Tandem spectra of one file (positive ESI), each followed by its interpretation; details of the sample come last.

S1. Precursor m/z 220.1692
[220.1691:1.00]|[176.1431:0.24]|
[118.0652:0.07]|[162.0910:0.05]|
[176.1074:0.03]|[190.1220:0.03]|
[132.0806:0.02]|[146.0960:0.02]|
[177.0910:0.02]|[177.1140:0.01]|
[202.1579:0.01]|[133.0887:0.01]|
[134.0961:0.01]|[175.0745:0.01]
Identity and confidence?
Ion C14H22NO+, likely [M+H]+ of C14H21NO; structure open. (p = 0.98). CE 27.5.
Ranked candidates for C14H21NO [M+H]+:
- 4-(4-butylphenyl)morpholine, CCCCc1ccc(N2CCOCC2)cc1 (0.14)
- 4-[4-(2-methylpropyl)phenyl]morpholine, CC(C)Cc1ccc(N2CCOCC2)cc1 (0.05)
- 4-[3-(2-methylpropyl)phenyl]morpholine, CC(C)Cc1cccc(N2CCOCC2)c1 (0.04)
- other (0.77)
Annotated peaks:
- m/z 220.1691 precursor
- m/z 190.1220 C12H16NO+ loss of C2H6
- m/z 176.1431 C12H18N+ loss of C2H4O
- m/z 176.1074 C11H14NO+ loss of C3H8
- m/z 162.0910 C10H12NO+ loss of C4H10
- m/z 146.0960 C10H12N+ loss of C4H10O
- m/z 132.0806 C9H10N+ loss of C5H12O
- m/z 118.0652 C8H8N+

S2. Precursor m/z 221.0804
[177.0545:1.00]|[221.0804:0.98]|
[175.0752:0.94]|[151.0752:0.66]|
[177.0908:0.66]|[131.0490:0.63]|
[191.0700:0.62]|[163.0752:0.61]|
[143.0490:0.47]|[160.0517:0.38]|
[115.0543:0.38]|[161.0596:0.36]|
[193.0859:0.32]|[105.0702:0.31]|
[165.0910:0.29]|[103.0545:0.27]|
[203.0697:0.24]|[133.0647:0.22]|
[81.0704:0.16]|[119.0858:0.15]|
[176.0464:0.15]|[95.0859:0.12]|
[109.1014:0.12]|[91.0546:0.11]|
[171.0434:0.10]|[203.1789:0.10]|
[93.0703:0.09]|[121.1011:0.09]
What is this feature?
Ion formula C12H13O4+; adduct and structure open. (p = 1.00). CE 27.5.
Annotated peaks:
- m/z 221.0804 precursor
- m/z 203.0697 C12H11O3+ loss of H2O
- m/z 193.0859 C11H13O3+ loss of CO
- m/z 191.0700 C11H11O3+ loss of CH2O
- m/z 177.0908 C11H13O2+ loss of CO2
- m/z 177.0545 C10H9O3+ loss of C2H4O
- m/z 176.0464 C10H8O3+•
- m/z 175.0752 C11H11O2+ loss of CH2O2
- m/z 171.0434 C11H7O2+ loss of CH6O2
- m/z 165.0910 C10H13O2+ loss of C2O2
- m/z 163.0752 C10H11O2+ loss of C2H2O2
- m/z 161.0596 C10H9O2+ loss of C2H4O2
- m/z 160.0517 C10H8O2+•
- m/z 151.0752 C9H11O2+ loss of C3H2O2
- m/z 143.0490 C10H7O+ loss of C2H6O3
- m/z 133.0647 C9H9O+ loss of C3H4O3
- m/z 131.0490 C9H7O+ loss of C3H6O3
- m/z 121.1011 C9H13+ loss of C3O4
- m/z 119.0858 C9H11+
- m/z 115.0543 C9H7+
- m/z 105.0702 C8H9+
- m/z 103.0545 C8H7+
- m/z 93.0703 C7H9+
- m/z 91.0546 C7H7+
- m/z 81.0704 C6H9+

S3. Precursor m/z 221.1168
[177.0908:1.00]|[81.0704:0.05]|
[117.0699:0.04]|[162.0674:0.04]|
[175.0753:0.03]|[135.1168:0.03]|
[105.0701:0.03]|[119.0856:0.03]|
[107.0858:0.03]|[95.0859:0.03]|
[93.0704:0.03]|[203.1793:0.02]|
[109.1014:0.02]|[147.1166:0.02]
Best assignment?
Ion formula C13H17O3+; adduct and structure open. (p = 1.00). CE 27.5.
Annotated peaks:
- m/z 177.0908 C11H13O2+ loss of C2H4O
- m/z 117.0699 C9H9+
- m/z 81.0704 C6H9+

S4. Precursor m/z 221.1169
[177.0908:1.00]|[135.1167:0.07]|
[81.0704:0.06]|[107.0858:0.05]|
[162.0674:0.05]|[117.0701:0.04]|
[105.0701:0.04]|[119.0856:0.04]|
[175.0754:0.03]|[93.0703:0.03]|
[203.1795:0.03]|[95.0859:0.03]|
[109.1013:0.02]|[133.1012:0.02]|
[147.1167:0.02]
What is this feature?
Ion formula C13H17O3+; adduct and structure open. (p = 1.00). CE 27.5.
Annotated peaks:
- m/z 177.0908 C11H13O2+ loss of C2H4O
- m/z 135.1167 C10H15+ loss of C3H2O3
- m/z 117.0701 C9H9+
- m/z 107.0858 C8H11+
- m/z 81.0704 C6H9+

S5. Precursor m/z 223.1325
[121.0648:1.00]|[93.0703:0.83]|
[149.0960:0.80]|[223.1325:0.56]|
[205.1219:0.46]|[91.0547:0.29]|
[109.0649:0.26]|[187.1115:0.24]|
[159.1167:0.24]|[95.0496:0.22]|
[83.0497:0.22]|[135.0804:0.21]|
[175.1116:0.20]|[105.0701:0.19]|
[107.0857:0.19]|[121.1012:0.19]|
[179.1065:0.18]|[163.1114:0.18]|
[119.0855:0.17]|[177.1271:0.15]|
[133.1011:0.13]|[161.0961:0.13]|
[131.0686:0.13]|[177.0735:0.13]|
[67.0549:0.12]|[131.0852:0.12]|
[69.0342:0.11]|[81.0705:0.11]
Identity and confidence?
Ion formula C13H19O3+; adduct and structure open. (p = 1.00). CE 27.5.
Annotated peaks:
- m/z 223.1325 precursor
- m/z 205.1219 C13H17O2+ loss of H2O
- m/z 187.1115 C13H15O+ loss of 2 H2O
- m/z 179.1065 C11H15O2+ loss of C2H4O
- m/z 177.1271 C12H17O+ loss of CH2O2
- m/z 175.1116 C12H15O+ loss of CH4O2
- m/z 163.1114 C11H15O+ loss of C2H4O2
- m/z 161.0961 C11H13O+ loss of C2H6O2
- m/z 159.1167 C12H15+ loss of CH2O2 + H2O
- m/z 149.0960 C10H13O+ loss of C3H6O2
- m/z 135.0804 C9H11O+ loss of C4H8O2
- m/z 133.1011 C10H13+ loss of C3H6O3
- m/z 131.0852 C10H11+ loss of C3H8O3
- m/z 121.1012 C9H13+
- m/z 121.0648 C8H9O+
- m/z 119.0855 C9H11+
- m/z 109.0649 C7H9O+
- m/z 107.0857 C8H11+
- m/z 105.0701 C8H9+
- m/z 95.0496 C6H7O+
- m/z 93.0703 C7H9+
- m/z 91.0547 C7H7+
- m/z 83.0497 C5H7O+
- m/z 81.0705 C6H9+
- m/z 69.0342 C4H5O+
- m/z 67.0549 C5H7+

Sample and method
Species named by the depositors: Quercus aliena var. acutiserrata
Acquired on: Q Exactive
Title: Reference metabolome of Quercus aliena var. acutiserrata, several tissues, redundant spectra removed
